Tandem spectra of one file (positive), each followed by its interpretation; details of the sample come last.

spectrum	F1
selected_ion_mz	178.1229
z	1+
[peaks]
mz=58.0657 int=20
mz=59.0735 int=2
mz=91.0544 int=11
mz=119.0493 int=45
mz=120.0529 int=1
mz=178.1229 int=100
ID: Ion formula C11H16NO+; adduct and structure open. Likely class: Benzene and substituted derivatives. (p = 1.00). Eluted at 2.5 min.
Annotated peaks: 58.0657 C3H8N+ loss of C8H8O; 91.0544 C7H7+ loss of C4H9NO; 119.0493 C8H7O+ loss of C3H9N; 178.1229 precursor
Possible structures for C11H16NO [M]+ (probability): (3-formylphenyl)methyl-trimethylazanium, C[N+](C)(C)Cc1cccc(C=O)c1 (0.31); (2-formylphenyl)methyl-trimethylazanium, C[N+](C)(C)Cc1ccccc1C=O (0.27); trimethyl(phenacyl)azanium, C[N+](C)(C)CC(=O)c1ccccc1 (0.16); (4-formylphenyl)methyl-trimethylazanium, C[N+](C)(C)Cc1ccc(C=O)cc1 (0.04); something else (0.22)

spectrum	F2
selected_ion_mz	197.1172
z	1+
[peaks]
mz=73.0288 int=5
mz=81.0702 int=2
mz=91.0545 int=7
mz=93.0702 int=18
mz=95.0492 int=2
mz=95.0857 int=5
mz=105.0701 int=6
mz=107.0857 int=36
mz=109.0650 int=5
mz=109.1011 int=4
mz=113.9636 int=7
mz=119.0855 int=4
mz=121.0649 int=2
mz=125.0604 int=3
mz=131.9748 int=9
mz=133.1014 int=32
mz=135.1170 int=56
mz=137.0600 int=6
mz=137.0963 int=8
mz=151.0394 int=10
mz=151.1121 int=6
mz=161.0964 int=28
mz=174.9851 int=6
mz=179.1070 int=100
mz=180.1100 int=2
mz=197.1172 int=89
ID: Neutral formula C11H16O3 ([M+H]+); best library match Loliolide, SMILES CC1(C)CC(O)CC2(C)OC(=O)C=C12. Class: Benzofurans. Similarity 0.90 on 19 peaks. Eluted at 2.5 min.
Annotated peaks: 81.0702 C6H9+ loss of C5H8O3; 91.0545 C7H7+ loss of C4H10O3; 93.0702 C7H9+ loss of C4H8O3; 95.0492 C6H7O+ loss of C5H10O2; 95.0857 C7H11+ loss of C4H6O3; 105.0701 C8H9+ loss of C3H8O3; 107.0857 C8H11+ loss of C3H6O3; 109.0650 C7H9O+ loss of C4H8O2; 109.1011 C8H13+ loss of C3H4O3; 119.0855 C9H11+ loss of C2H6O3; 121.0649 C8H9O+ loss of C3H8O2; 133.1014 C10H13+ loss of CH2O2 + H2O; 135.1170 C10H15+ loss of CH2O3; 137.0600 C8H9O2+ loss of C3H8O; 137.0963 C9H13O+ loss of C2H4O2; 151.1121 C10H15O+ loss of CH2O2; 161.0964 C11H13O+ loss of 2 H2O; 179.1070 C11H15O2+ loss of H2O; 197.1172 precursor

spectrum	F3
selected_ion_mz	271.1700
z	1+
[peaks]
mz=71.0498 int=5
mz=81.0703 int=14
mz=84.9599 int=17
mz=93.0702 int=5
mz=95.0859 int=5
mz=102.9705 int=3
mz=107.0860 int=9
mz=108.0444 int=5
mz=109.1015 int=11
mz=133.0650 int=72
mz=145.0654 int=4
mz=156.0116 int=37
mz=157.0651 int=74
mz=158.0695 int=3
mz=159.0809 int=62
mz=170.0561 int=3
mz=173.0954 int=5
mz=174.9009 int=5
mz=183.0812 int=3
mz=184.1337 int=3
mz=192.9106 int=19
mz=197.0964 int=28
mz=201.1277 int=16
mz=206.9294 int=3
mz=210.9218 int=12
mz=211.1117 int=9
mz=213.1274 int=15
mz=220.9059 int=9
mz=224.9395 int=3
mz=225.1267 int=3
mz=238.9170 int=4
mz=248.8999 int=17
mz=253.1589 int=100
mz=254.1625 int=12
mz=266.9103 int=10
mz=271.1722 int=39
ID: Ion C18H23O2+, likely [M+H]+ of C18H22O2; structure open. (p = 0.97). Eluted at 2.5 min.
Annotated peaks: 71.0498 C4H7O+; 81.0703 C6H9+ loss of C12H14O2; 93.0702 C7H9+ loss of C11H14O2; 95.0859 C7H11+ loss of C11H12O2; 107.0860 C8H11+ loss of C10H12O2; 109.1015 C8H13+ loss of C10H10O2; 133.0650 C9H9O+ loss of C9H14O; 145.0654 C10H9O+ loss of C8H14O; 157.0651 C11H9O+ loss of C7H14O; 159.0809 C11H11O+ loss of C7H12O; 173.0954 C12H13O+ loss of C6H10O; 197.0964 C14H13O+ loss of C4H10O; 201.1277 C14H17O+ loss of C4H6O; 211.1117 C15H15O+ loss of C3H8O; 213.1274 C15H17O+ loss of C3H6O; 253.1589 C18H21O+ loss of H2O; 271.1722 precursor
Possible structures for C18H22O2 [M+H]+ (probability): Estrone, CC12CCC3c4ccc(O)cc4CCC3C1CCC2=O (0.39); CC12CCC(=O)C1C1CCc3cc(O)ccc3C1CC2 (0.10); CC12CCC3c4ccc(O)cc4CCC3C1CC1OC12 (0.08); CC12CCC3C4CCc5cc(O)ccc5C4CCC31O2 (0.05); CC12CCC3c4ccc(O)cc4CCC3C1CC(=O)C2 (0.04); something else (0.34)

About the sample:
MS platform: Q Exactive
This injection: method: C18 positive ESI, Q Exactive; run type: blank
Data set: Amerindians UrbanizationGradient
